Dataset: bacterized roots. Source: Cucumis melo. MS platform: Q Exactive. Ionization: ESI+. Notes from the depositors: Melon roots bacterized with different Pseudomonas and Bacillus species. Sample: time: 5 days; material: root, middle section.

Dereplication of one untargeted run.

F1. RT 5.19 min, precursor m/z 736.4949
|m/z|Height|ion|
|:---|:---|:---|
|79.0543|0.09|C6H7+|
|81.0701|0.27|C6H9+|
|91.0542|0.10|C7H7+|
|93.0699|0.27|C7H9+|
|95.0857|0.27|C7H11+|
|105.0701|0.09|C8H9+|
|107.0855|0.09|C8H11+|
|109.1011|0.10|C8H13+|
|119.0857|0.07|C9H11+|
|120.9660|0.34||
|121.1009|0.21||
|131.0853|0.09|C10H11+|
|134.9819|0.10|CH5NaO4P+|
|164.0085|0.43|C2H8NNaO4P+|
|184.0739|0.21||
|595.4719|1.00||
|624.5068|0.13||
|680.3360|0.07||
Result: Composition C39H72NNaO8P+; not identified further. Class: Glycerophospholipids.

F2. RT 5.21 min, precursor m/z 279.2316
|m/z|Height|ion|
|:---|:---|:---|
|79.0544|0.39|C6H7+|
|81.0701|1.00|C6H9+|
|93.0700|0.46|C7H9+|
|95.0858|0.81|C7H11+|
|97.0651|0.12|C6H9O+|
|105.0702|0.08|C8H9+|
|107.0857|0.15|C8H11+|
|109.1014|0.33|C8H13+|
|121.1012|0.44||
|123.1169|0.30|C9H15+|
|133.1015|0.08|C10H13+|
|139.1117|0.09|C9H15O+|
|149.0234|0.32||
|149.0965|0.08|C10H13O+|
|173.1327|0.09||
|204.0442|0.28||
|219.0577|0.17||
|279.2313|0.29|C18H31O2+ (precursor)|
Result: Composition C18H31O2+; not identified further. Class: Fatty Acyls.

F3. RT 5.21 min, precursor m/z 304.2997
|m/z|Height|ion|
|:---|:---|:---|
|91.0543|0.45|C7H7+|
|136.1122|0.01||
|212.2374|0.27|C14H30N+ (loss of C7H8)|
|304.2997|1.00|C21H38N+ (precursor)|
Result: Composition C21H38N+; not identified further. Class: Benzene and substituted derivatives.

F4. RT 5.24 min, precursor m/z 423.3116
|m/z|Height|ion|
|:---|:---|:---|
|81.0702|0.06|C6H9+|
|95.0856|0.06|C7H11+|
|107.0856|0.05|C8H11+|
|109.0651|0.05|C7H9O+|
|109.1013|0.04|C8H13+|
|119.0852|0.04|C9H11+|
|121.1012|0.04||
|123.0805|0.17|C8H11O+|
|147.1171|0.03|C11H15+|
|177.1280|0.03|C12H17O+|
|179.1432|0.44|C12H19O+|
|275.2009|0.05|C18H27O2+|
|293.2111|0.05|C18H29O3+|
|303.2688|0.06|C21H35O+|
|331.2633|0.57|C22H35O2+ (loss of C3H8O3)|
|349.2744|0.11|C22H37O3+ (loss of C3H6O2)|
|405.3009|0.03|C25H41O4+ (loss of H2O)|
|423.3108|1.00|C25H43O5+ (precursor)|
Result: Composition C25H43O5+; not identified further.

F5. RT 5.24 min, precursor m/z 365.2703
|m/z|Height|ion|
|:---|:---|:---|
|81.0701|0.03|C6H9+|
|85.0648|0.02|C5H9O+|
|93.0699|0.02|C7H9+|
|95.0856|0.02|C7H11+|
|97.0648|0.02|C6H9O+|
|107.0857|0.04|C8H11+|
|109.0649|0.03|C7H9O+|
|135.0800|0.02|C9H11O+|
|135.1172|0.07|C10H15+|
|145.1019|0.01||
|153.1270|0.01|C10H17O+|
|177.1280|0.04|C12H17O+|
|179.1432|0.01||
|217.1431|0.01||
|263.2006|0.05|C17H27O2+|
|273.1851|0.04||
|347.2589|0.32|C22H35O3+ (loss of H2O)|
|365.2694|1.00|C22H37O4+ (precursor)|
Result: Composition C22H37O4+; not identified further.

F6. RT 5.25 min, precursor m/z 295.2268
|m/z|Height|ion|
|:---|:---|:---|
|79.0545|0.18|C6H7+|
|81.0701|0.27|C6H9+|
|91.0544|0.12|C7H7+|
|93.0700|0.38|C7H9+|
|95.0856|0.24|C7H11+|
|99.0806|0.35|C6H11O+|
|105.0700|0.13|C8H9+|
|107.0857|0.24|C8H11+|
|109.1013|0.09|C8H13+|
|119.0856|0.12|C9H11+|
|121.1012|0.30||
|133.1013|0.11|C10H13+|
|135.1169|0.35|C10H15+|
|149.1327|0.14|C11H17+|
|151.1120|0.15|C10H15O+|
|161.1326|0.15|C12H17+|
|179.1433|1.00|C12H19O+|
|277.2163|0.47|C18H29O2+ (loss of H2O)|
Result: [M+H]+ of FA 18:3;O, C18H30O3; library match, given at the level the spectrum supports. Class: fatty acid.

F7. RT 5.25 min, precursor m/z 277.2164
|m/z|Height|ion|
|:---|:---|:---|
|79.0546|0.36|C6H7+|
|81.0701|0.39|C6H9+|
|83.0859|0.15|C6H11+|
|91.0544|0.16|C7H7+|
|93.0700|0.74|C7H9+|
|95.0857|0.41|C7H11+|
|99.0805|0.22|C6H11O+|
|105.0704|0.17|C8H9+|
|107.0856|0.53|C8H11+|
|119.0856|0.17|C9H11+|
|121.1015|0.53||
|133.1013|0.14|C10H13+|
|135.1169|0.55|C10H15+|
|147.1167|0.17|C11H15+|
|149.1327|0.20|C11H17+|
|151.1124|0.09|C10H15O+|
|179.1433|0.62|C12H19O+ (loss of C6H10O)|
|277.2164|1.00|C18H29O2+ (precursor)|
Result: Composition C18H29O2+; not identified further.

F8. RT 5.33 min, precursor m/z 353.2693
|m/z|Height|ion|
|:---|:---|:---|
|81.0701|0.19|C6H9+|
|93.0700|0.09|C7H9+|
|95.0857|0.17|C7H11+|
|99.0804|0.12|C6H11O+|
|105.0700|0.09|C8H9+|
|107.0857|0.08|C8H11+|
|109.0647|0.09||
|109.1014|0.08|C8H13+|
|119.0858|0.08|C9H11+|
|133.1014|0.10|C10H13+|
|163.1115|0.08|C11H15O+|
|165.1275|0.52|C11H17O+|
|175.1489|0.07|C13H19+|
|209.1903|0.18||
|289.2526|0.24|C20H33O+ (loss of CH2O2 + H2O)|
|317.2475|0.87|C21H33O2+ (loss of 2 H2O)|
|335.2581|1.00|C21H35O3+ (loss of H2O)|
|336.2960|0.08||
Result: Level 3: related to FA 18:2;O, with +C3H4O (+56.0262 Da). Ion C21H37O4+, neutral C21H36O4. The formula is firmer than the structure.

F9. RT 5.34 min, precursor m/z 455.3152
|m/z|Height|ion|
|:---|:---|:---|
|93.0701|0.06|C7H9+|
|95.0857|0.17|C7H11+|
|105.0702|0.05|C8H9+|
|107.0856|0.07|C8H11+|
|119.0858|0.08|C9H11+|
|121.1011|0.07||
|131.0856|0.10|C10H11+|
|133.1013|0.13|C10H13+|
|135.0801|0.05|C9H11O+|
|135.1169|0.05|C10H15+|
|145.1013|0.08|C11H13+|
|147.1169|0.05|C11H15+|
|173.1328|0.66|C13H17+|
|175.1483|0.37|C13H19+|
|191.1432|1.00|C13H19O+|
|263.1643|0.06|C16H23O3+|
|265.1799|0.12|C16H25O3+|
|455.3142|0.08|C29H43O4+ (precursor)|
Result: Formula only (level 4): C29H42O4, [M+H]+.

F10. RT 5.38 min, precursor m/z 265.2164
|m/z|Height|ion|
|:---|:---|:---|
|79.0546|0.16|C6H7+|
|81.0701|0.29|C6H9+|
|83.0493|0.10|C5H7O+|
|91.0544|0.15|C7H7+|
|93.0700|0.24|C7H9+|
|95.0856|1.00|C7H11+|
|97.0648|0.11|C6H9O+|
|99.0806|0.68|C6H11O+|
|105.0700|0.10|C8H9+|
|107.0856|0.17|C8H11+|
|109.1014|0.26|C8H13+|
|133.1013|0.17|C10H13+|
|135.1170|0.10|C10H15+|
|149.0239|0.13||
|151.1126|0.13|C10H15O+|
|153.1273|0.12|C10H17O+|
|159.1021|0.13||
|265.2166|0.94|C17H29O2+ (precursor)|
Result: Composition C17H29O2+; not identified further.

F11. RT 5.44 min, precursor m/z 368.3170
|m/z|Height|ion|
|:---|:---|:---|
|81.0701|0.77|C6H9+|
|83.0857|0.34|C6H11+|
|93.0700|0.37|C7H9+|
|95.0856|0.65|C7H11+|
|107.0857|0.32|C8H11+|
|109.1013|0.38|C8H13+|
|119.0856|0.22|C9H11+|
|121.1012|0.39||
|123.1170|0.20|C9H15+|
|133.1014|0.21|C10H13+|
|135.1168|0.26|C10H15+|
|141.1275|0.28|C9H17O+|
|175.1482|0.36|C13H19+|
|180.1748|0.21|C12H22N+|
|193.1588|0.33|C13H21O+|
|211.1699|0.24|C13H23O2+|
|226.1805|0.46|C13H24NO2+|
|333.2791|1.00|C22H37O2+ (loss of H2O + NH3)|
Result: C22H42NO3+; most likely C22H41NO3 as [M+H]+. No structure assigned.

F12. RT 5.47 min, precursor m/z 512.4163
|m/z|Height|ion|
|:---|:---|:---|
|81.0696|0.05|C6H9+|
|85.1011|0.20|C6H13+|
|89.0599|1.00|C4H9O2+|
|117.0907|0.07|C6H13O2+|
|133.0861|0.60|C6H13O3+|
|140.9583|0.06||
|177.1122|0.22|C8H17O4+|
|257.2484|0.08|C16H33O2+|
|311.2946|0.12||
|327.2033|0.08|C14H31O8+|
|368.3533|0.32|C23H46NO2+|
|495.3909|0.08|C26H55O8+ (loss of NH3)|
Result: Composition C26H58NO8+; not identified further. Class: Organooxygen compounds.

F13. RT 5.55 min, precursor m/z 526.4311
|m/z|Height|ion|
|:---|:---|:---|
|81.0703|0.08|C6H9+|
|84.0286|0.02||
|89.0599|1.00||
|102.0915|0.17||
|115.0391|0.02||
|123.1169|0.14|C9H15+|
|133.0861|0.82||
|177.1128|0.23||
|223.2533|0.02||
|239.1487|0.03||
|255.2319|0.40|C16H31O2+|
|283.1763|0.04||
|312.2896|0.80||
|327.2019|0.53|C14H31O8+|
|328.1477|0.02||
|338.3029|0.02||
Result: C27H60NO8+; most likely C27H56O8 as [M+NH4]+. No structure assigned. Class: Organooxygen compounds.
Chance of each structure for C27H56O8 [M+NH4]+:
- 19% CCCCCCCCCCCCCOCCOCCOCCOCCOCCOCCOCCO
- 10% CCCCCCCCCCCC(C)OCCOCCOCCOCCOCCOCCOCCO (in silico)
- 71% none of these

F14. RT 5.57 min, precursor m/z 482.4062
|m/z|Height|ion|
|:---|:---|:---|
|85.1012|0.02||
|89.0599|1.00||
|89.8624|0.02||
|133.0860|0.67||
|177.1125|0.17||
|195.1232|0.04||
|283.1759|0.45|C12H27O7+|
|465.3799|0.05|C25H53O7+ (loss of NH3)|
Result: C25H56NO7+; most likely C25H52O7 as [M+NH4]+. No structure assigned. Class: Organooxygen compounds.
Chance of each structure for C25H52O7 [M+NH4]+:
- 28% CCCCCCCCCCCCCOCCOCCOCCOCCOCCOCCO
- 6% CCCCCCCCCCCC(C)OCCOCCOCCOCCOCCOCCO (in silico)
- 66% none of these

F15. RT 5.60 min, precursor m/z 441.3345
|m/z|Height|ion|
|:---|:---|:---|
|81.0701|0.19|C6H9+|
|83.0858|0.43|C6H11+|
|93.0699|0.10|C7H9+|
|95.0857|0.31|C7H11+|
|97.1012|0.07|C7H13+|
|107.0856|0.09|C8H11+|
|109.1011|0.10|C8H13+|
|121.1012|0.14||
|137.1327|0.21|C10H17+|
|145.1014|0.07|C11H13+|
|275.1635|0.10|C17H23O3+|
|285.1847|0.15|C19H25O2+|
|301.1795|0.28|C19H25O3+|
|315.2325|0.13|C21H31O2+|
|339.2328|0.07|C23H31O2+|
|405.3159|0.11|C29H41O+ (loss of 2 H2O)|
|423.3233|0.13||
|441.3365|1.00|C29H45O3+ (precursor)|
Result: Composition C29H45O3+; not identified further. Another ion of the same compound would help confirm this.

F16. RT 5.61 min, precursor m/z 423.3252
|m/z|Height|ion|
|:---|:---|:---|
|81.0702|0.42|C6H9+|
|93.0701|0.16|C7H9+|
|95.0857|0.91|C7H11+|
|105.0698|0.13|C8H9+|
|107.0856|0.24|C8H11+|
|109.1014|0.13|C8H13+|
|119.0855|0.12|C9H11+|
|121.1014|0.18||
|133.1013|0.12|C10H13+|
|135.1166|0.13|C10H15+|
|137.1327|0.31|C10H17+|
|163.1484|0.26|C12H19+|
|175.1482|0.39|C13H19+|
|259.1687|0.13|C17H23O2+|
|285.1845|0.11|C19H25O2+|
|287.2006|1.00|C19H27O2+|
|405.3157|0.11|C29H41O+ (loss of H2O)|
|423.3262|0.54|C29H43O2+ (precursor)|
Result: Tentative composition C29H43O2+.

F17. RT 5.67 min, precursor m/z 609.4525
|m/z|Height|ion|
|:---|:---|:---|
|81.0703|0.13|C6H9+|
|93.0701|0.16|C7H9+|
|95.0856|0.16|C7H11+|
|105.0699|0.06|C8H9+|
|107.0857|0.13|C8H11+|
|109.1011|0.06|C8H13+|
|119.0859|0.12|C9H11+|
|121.1010|0.06||
|131.0858|0.11|C10H11+|
|145.1017|0.16|C11H13+|
|147.1174|0.06|C11H15+|
|157.1017|0.07|C12H13+|
|159.1171|0.07|C12H15+|
|169.1019|0.11|C13H13+|
|183.1169|0.12|C14H15+|
|185.1333|0.11|C14H17+|
|517.4022|0.07|C36H53O2+ (loss of C3H8O3)|
|609.4538|1.00|C39H61O5+ (precursor)|
Result: Composition C39H61O5+; not identified further.

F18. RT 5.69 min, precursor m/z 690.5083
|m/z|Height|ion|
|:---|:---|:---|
|79.0547|0.06|C6H7+|
|81.0337|0.04|C5H5O+|
|81.0702|0.37|C6H9+|
|83.0858|0.16|C6H11+|
|85.1013|0.13|C6H13+|
|91.0545|0.06|C7H7+|
|93.0696|0.24|C7H9+|
|95.0857|0.33|C7H11+|
|97.1011|0.13|C7H13+|
|107.0859|0.06|C8H11+|
|109.1015|0.23|C8H13+|
|119.0857|0.06|C9H11+|
|121.1012|0.06||
|123.1173|0.06|C9H15+|
|155.0105|0.05|C3H8O5P+|
|219.1741|0.06|C15H23O+|
|313.2735|0.39|C19H37O3+|
|575.5038|1.00||
Result: Composition C37H73NO8P+; not identified further. Class: Glycerophospholipids.

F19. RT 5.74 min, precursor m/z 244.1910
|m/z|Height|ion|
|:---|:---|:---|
|81.0701|1.00|C6H9+|
|83.0858|0.56|C6H11+|
|93.0700|0.39|C7H9+|
|95.0857|0.68|C7H11+|
|97.0650|0.26|C6H9O+|
|97.1014|0.47|C7H13+|
|107.0856|0.56|C8H11+|
|111.0806|0.26|C7H11O+|
|121.1013|0.50||
|131.0856|0.26|C10H11+|
|133.1013|0.50|C10H13+|
|149.1326|0.24|C11H17+ (loss of C2H9NO3)|
|163.1484|0.90|C12H19+ (loss of CH7NO3)|
|173.1328|0.52|C13H17+ (loss of H9NO3)|
|181.1588|0.57|C12H21O+ (loss of CH5NO2)|
|209.1540|0.71|C13H21O2+ (loss of H2O + NH3)|
|226.1805|0.89|C13H24NO2+ (loss of H2O)|
|244.1910|0.23|C13H26NO3+ (precursor)|
Result: Composition C13H26NO3+; not identified further.
Chance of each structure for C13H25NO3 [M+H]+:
- 13% 13-amino-13-oxotridecanoic acid, NC(=O)CCCCCCCCCCCC(=O)O (in silico)
- 87% none of these

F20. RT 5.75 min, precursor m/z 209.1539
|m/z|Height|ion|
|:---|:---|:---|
|79.0545|0.23|C6H7+|
|81.0701|0.99|C6H9+|
|83.0858|0.13|C6H11+|
|91.0544|0.15|C7H7+|
|93.0701|0.30|C7H9+|
|95.0857|1.00|C7H11+|
|97.0649|0.12|C6H9O+|
|107.0856|0.44|C8H11+|
|109.1013|0.19|C8H13+|
|121.1013|0.16||
|131.0858|0.28|C10H11+ (loss of C3H10O2)|
|147.1169|0.14|C11H15+ (loss of C2H6O2)|
|149.1326|0.30|C11H17+ (loss of C2H4O2)|
|163.1483|0.19|C12H19+ (loss of CH2O2)|
|173.1327|0.50|C13H17+ (loss of 2 H2O)|
|174.1360|0.12||
|191.1428|0.20|C13H19O+ (loss of H2O)|
|209.1539|0.77|C13H21O2+ (precursor)|
Result: Composition C13H21O2+; not identified further.

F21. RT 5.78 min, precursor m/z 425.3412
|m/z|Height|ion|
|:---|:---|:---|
|81.0702|0.45|C6H9+|
|83.0858|0.17|C6H11+|
|93.0699|0.13|C7H9+|
|95.0857|1.00|C7H11+|
|107.0858|0.14|C8H11+|
|109.1012|0.24|C8H13+|
|121.1015|0.10||
|133.1015|0.13|C10H13+|
|135.1168|0.06|C10H15+|
|137.1326|0.40|C10H17+|
|147.1169|0.05|C11H15+|
|177.1641|0.06|C13H21+|
|211.1478|0.06|C16H19+|
|253.1951|0.12|C19H25+|
|287.2000|0.31|C19H27O2+|
|389.3198|0.06|C29H41+ (loss of 2 H2O)|
|407.3312|0.86|C29H43O+ (loss of H2O)|
|425.3411|0.33|C29H45O2+ (precursor)|
Result: Composition C29H45O2+; not identified further. Class: Steroids and steroid derivatives.

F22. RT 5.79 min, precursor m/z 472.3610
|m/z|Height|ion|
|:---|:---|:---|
|81.0702|0.35|C6H9+|
|83.0859|0.08|C6H11+|
|93.0701|0.06|C7H9+|
|95.0857|0.40|C7H11+|
|97.1014|0.15|C7H13+|
|107.0856|0.07|C8H11+|
|109.1014|0.28|C8H13+|
|111.1170|0.07|C8H15+|
|121.1013|0.12||
|123.1169|0.16|C9H15+|
|135.1169|0.10|C10H15+|
|137.1323|0.08|C10H17+|
|149.1327|0.08|C11H17+|
|151.1485|0.05|C11H19+|
|177.1640|0.07|C13H21+|
|273.2577|0.20||
|291.2683|1.00|C20H35O+|
|335.2951|0.14|C22H39O2+|
Result: C26H50NO6+; most likely C26H46O6 as [M+NH4]+. No structure assigned.

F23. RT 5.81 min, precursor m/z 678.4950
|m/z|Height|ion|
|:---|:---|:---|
|79.0545|0.72|C6H7+|
|81.0702|1.00|C6H9+|
|91.0543|0.41|C7H7+|
|93.0700|0.69|C7H9+|
|95.0856|0.70|C7H11+|
|97.0649|0.73|C6H9O+|
|105.0701|0.40|C8H9+|
|107.0857|0.38|C8H11+|
|109.1013|0.49|C8H13+|
|115.0755|0.97|C6H11O2+|
|119.0858|0.36|C9H11+|
|121.1014|0.52||
|131.0855|0.36|C10H11+|
|133.1019|0.33|C10H13+|
|135.1170|0.32|C10H15+|
|145.1017|0.27|C11H13+|
|267.1587|0.30|C15H23O4+|
|335.2586|0.88|C21H35O3+|
Result: Composition C37H69NNaO8+; not identified further. Another ion of the same compound would help confirm this.

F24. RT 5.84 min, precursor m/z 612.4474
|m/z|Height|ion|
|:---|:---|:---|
|79.0546|0.09|C6H7+|
|81.0701|0.14|C6H9+|
|93.0700|0.10|C7H9+|
|95.0857|0.14|C7H11+|
|107.0857|0.09|C8H11+|
|121.1012|0.09||
|131.0856|0.09|C10H11+|
|149.0962|0.24|C10H13O+|
|183.1174|0.12|C14H15+|
|201.1274|0.15|C14H17O+|
|211.1120|0.09|C15H15O+|
|229.1223|0.16|C15H17O2+|
|247.1326|0.39|C15H19O3+|
|265.1438|0.17|C15H21O4+|
|283.1539|0.09|C15H23O5+|
|313.2737|1.00|C19H37O3+|
|339.1804|0.26|C18H27O6+|
|577.4094|0.39|C34H57O7+ (loss of H2O + NH3)|
Result: C34H62NO8+; most likely C34H58O8 as [M+NH4]+. No structure assigned.

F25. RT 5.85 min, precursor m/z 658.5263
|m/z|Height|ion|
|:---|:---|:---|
|81.0701|0.24|C6H9+|
|83.0857|0.10|C6H11+|
|93.0700|0.15|C7H9+|
|95.0856|0.24|C7H11+|
|105.0700|0.10|C8H9+|
|107.0856|0.12|C8H11+|
|109.1013|0.11|C8H13+|
|119.0856|0.12|C9H11+|
|121.1013|0.11||
|133.1013|0.14|C10H13+|
|269.1751|0.17|C15H25O4+|
|275.2005|0.34|C18H27O2+|
|309.2059|0.13|C18H29O4+|
|313.2737|1.00|C19H37O3+|
|349.2380|0.13|C21H33O4+|
|507.4048|0.39||
|547.4360|0.42|C34H59O5+|
|587.4678|0.16|C37H63O5+ (loss of H9NO3)|
Result: C37H72NO8+; most likely C37H68O8 as [M+NH4]+. No structure assigned.

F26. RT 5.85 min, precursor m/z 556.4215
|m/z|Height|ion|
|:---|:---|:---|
|81.0700|0.10|C6H9+|
|83.0856|0.04||
|93.0702|0.04|C7H9+|
|95.0856|0.19|C7H11+|
|107.0860|0.07|C8H11+|
|119.0857|0.04|C9H11+|
|121.1011|0.08||
|135.1168|0.22|C10H15+|
|145.1011|0.11|C11H13+|
|163.1120|0.45|C11H15O+|
|181.1225|0.13|C11H17O2+|
|227.1282|0.89|C12H19O4+|
|236.1290|0.09|C13H18NO3+|
|237.1318|0.08||
|254.1389|0.04||
|283.1540|0.40|C15H23O5+|
|313.2737|1.00|C19H37O3+|
|521.3848|0.52|C31H53O6+ (loss of H2O + NH3)|
Result: C31H58NO7+; most likely C31H54O7 as [M+NH4]+. No structure assigned. Class: Glycerolipids.

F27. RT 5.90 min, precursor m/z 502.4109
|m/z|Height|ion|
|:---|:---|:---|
|81.0702|0.09|C6H9+|
|83.0858|0.07|C6H11+|
|85.1014|0.06|C6H13+|
|91.0545|0.02||
|95.0856|0.14|C7H11+|
|97.1012|0.03||
|109.1013|0.59|C8H13+|
|111.0808|0.03||
|119.0855|0.04|C9H11+|
|123.1170|0.03||
|137.0964|0.05|C9H13O+|
|155.1068|0.15|C9H15O2+|
|173.1176|0.24|C9H17O3+|
|229.1437|0.87|C12H21O4+|
|239.2370|0.03||
|257.2477|0.03||
|313.2736|1.00|C19H37O3+|
|467.3733|0.46|C28H51O5+ (loss of H2O + NH3)|
Result: Tentative composition C28H56NO6+.

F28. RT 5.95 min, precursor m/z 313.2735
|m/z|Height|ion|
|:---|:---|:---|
|81.0700|0.05|C6H9+|
|83.0859|0.09|C6H11+|
|85.1014|0.17|C6H13+|
|95.0855|0.22|C7H11+|
|97.1009|0.06|C7H13+|
|109.1010|0.14|C8H13+|
|118.1550|0.05||
|123.1168|0.07|C9H15+|
|193.0713|0.04||
|246.2856|0.05||
|257.2483|0.07|C16H33O2+ (loss of C3H4O)|
|276.2884|0.05||
|313.2739|1.00|C19H37O3+ (precursor)|
Result: Composition C19H37O3+; not identified further. Class: Glycerolipids. Possibly formed in the source.

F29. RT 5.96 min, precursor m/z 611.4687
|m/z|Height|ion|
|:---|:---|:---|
|79.0543|0.29|C6H7+|
|81.0701|0.45|C6H9+|
|91.0545|0.28|C7H7+|
|93.0700|0.50|C7H9+|
|95.0857|0.45|C7H11+|
|105.0699|0.34|C8H9+|
|107.0857|0.29|C8H11+|
|109.1013|0.27|C8H13+|
|119.0855|0.36|C9H11+|
|121.1013|0.34||
|131.0856|0.29|C10H11+|
|133.1011|0.28|C10H13+|
|145.1013|0.33|C11H13+|
|147.1171|0.30|C11H15+|
|159.1171|0.30|C12H15+|
|259.2052|0.35|C18H27O+|
|335.2584|0.42|C21H35O3+|
|611.4689|1.00|C39H63O5+ (precursor)|
Result: Composition C39H63O5+; not identified further.
